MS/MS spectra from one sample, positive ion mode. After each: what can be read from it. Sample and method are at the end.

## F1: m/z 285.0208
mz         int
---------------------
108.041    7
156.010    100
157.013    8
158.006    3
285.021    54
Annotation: Best structure, with high confidence: Sulfachloropyridazine, Nc1ccc(S(=O)(=O)Nc2ccc(Cl)nn2)cc1 (C10H9ClN4O2S, [M+H]+). Class: Benzene and substituted derivatives. (p = 0.90). Eluted at 158 s.
Chance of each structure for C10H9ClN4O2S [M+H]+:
Sulfachloropyridazine, Nc1ccc(S(=O)(=O)Nc2ccc(Cl)nn2)cc1, p=0.90
Sulfaclozine, Nc1ccc(S(=O)(=O)Nc2cncc(Cl)n2)cc1, p=0.04
other, p=0.06

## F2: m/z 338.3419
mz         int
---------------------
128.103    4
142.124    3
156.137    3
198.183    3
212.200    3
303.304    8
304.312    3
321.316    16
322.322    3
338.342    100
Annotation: [M+H]+ of FA 22:1 amide, C22H43NO. (p = 0.93). Eluted at 354 s.

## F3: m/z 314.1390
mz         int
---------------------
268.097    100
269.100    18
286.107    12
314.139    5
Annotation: Best structure, with high confidence: Coumarin 314, CCOC(=O)c1cc2cc3c4c(c2oc1=O)CCCN4CCC3 (C18H19NO4, [M+H]+). Class: Coumarins and derivatives. (p = 0.93). Eluted at 235 s.
Chance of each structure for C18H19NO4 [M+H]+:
Coumarin 314, CCOC(=O)c1cc2cc3c4c(c2oc1=O)CCCN4CCC3, p=0.93
other, p=0.07

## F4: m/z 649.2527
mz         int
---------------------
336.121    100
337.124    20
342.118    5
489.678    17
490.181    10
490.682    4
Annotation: Ion formula C36H38N2NaO8+; adduct and structure open. (p = 0.91). Eluted at 236 s.

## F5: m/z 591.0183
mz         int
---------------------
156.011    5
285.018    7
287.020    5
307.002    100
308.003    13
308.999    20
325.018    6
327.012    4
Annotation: Ion formula C20H18Cl2N8NaO4S2+; adduct and structure open. Class: Benzene and substituted derivatives. (p = 0.97). Eluted at 157 s.

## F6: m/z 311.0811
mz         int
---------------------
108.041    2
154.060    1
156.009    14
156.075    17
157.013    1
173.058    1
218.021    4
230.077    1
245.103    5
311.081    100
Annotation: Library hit: Sulfadimethoxine; C12H14N4O4S; [M+H]+; COc1cc(NS(=O)(=O)c2ccc(N)cc2)nc(OC)n1. Class: Benzenoids / Benzene and substituted derivatives. Eluted at 182 s.

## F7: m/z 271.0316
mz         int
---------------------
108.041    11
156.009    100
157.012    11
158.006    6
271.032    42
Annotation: Putatively sulfamethizole (C9H10N4O2S2, [M+H]+): Cc1nnc(NS(=O)(=O)c2ccc(N)cc2)s1. Belongs to Benzene and substituted derivatives. Eluted at 147 s.

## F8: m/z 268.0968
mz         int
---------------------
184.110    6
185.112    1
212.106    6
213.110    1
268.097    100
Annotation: Ion formula C16H14NO3+; adduct and structure open. Class: Coumarins and derivatives. May be an in-source fragment. (p = 0.99). Eluted at 235 s.

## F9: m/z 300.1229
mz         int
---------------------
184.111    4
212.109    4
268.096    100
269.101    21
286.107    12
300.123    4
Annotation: Likely formula C17H17NO4 ([M+H]+, ion C17H18NO4+). (p = 1.00). Eluted at 221 s.
Chance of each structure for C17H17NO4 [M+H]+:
COC(=O)c1cc2cc3c4c(c2oc1=O)CCCN4CCC3 (in silico), p=0.20
other, p=0.80

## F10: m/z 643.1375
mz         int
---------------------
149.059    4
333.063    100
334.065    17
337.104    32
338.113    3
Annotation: Ion formula C24H28N8NaO8S2+; adduct and structure open. (p = 0.98). Eluted at 181 s.

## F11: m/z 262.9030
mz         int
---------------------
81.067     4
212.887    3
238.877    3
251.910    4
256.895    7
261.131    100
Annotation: No annotation. Eluted at 380 s.

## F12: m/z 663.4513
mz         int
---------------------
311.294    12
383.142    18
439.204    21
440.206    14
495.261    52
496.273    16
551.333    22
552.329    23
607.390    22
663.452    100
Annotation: Ion formula C42H64O4P+; adduct and structure open. (p = 0.92). Eluted at 440 s.

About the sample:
Organism or sample type: Homo sapiens
Instrument: maXis
Run type: standard
Title: DrugMetabolism
Accession: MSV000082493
